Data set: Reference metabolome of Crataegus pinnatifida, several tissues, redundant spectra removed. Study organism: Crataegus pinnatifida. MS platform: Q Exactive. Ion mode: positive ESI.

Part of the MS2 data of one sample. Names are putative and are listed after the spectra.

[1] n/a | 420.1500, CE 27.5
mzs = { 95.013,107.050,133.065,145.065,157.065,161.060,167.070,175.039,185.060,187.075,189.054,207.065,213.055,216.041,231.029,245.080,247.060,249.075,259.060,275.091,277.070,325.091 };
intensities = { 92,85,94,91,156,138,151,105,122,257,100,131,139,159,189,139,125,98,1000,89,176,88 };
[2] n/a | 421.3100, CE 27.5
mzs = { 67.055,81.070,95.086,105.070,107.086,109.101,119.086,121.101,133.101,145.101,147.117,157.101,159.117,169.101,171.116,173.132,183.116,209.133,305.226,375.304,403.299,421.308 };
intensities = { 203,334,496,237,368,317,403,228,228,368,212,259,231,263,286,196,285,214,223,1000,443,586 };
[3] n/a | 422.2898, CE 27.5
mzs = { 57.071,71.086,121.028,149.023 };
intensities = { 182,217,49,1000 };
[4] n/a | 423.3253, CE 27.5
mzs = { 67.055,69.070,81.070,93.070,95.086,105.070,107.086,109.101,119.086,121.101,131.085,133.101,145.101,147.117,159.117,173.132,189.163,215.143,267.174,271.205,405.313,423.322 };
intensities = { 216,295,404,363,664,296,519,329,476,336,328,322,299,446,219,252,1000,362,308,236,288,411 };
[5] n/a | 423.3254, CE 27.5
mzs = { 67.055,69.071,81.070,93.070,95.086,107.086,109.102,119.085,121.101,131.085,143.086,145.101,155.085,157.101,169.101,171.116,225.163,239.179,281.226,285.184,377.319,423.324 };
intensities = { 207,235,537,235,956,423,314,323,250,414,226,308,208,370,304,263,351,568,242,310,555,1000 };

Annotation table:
1 (420.1500): Ion formula probably C17H26NO11+.
2 (421.3100): Assigned ions: 403.299 C29H39O+, 375.304 C28H39+, 119.086 C9H11+, 95.086 C7H11+. The ion is C29H41O2+. Estimated probability 1.00.
3 (422.2898): C24H40NO5+; most likely C24H36O5 as [M+NH4]+. No structure assigned. Likely class: Benzene and substituted derivatives.
4 (423.3253): Fragment formulas: 189.163 C14H21+, 119.086 C9H11+, 107.086 C8H11+, 95.086 C7H11+. The ion is C29H43O2+. Estimated probability 1.00.
5 (423.3254): Fragment formulas: 239.179 C18H23+, 95.086 C7H11+. The ion is C29H43O2+. Estimated probability 0.99.
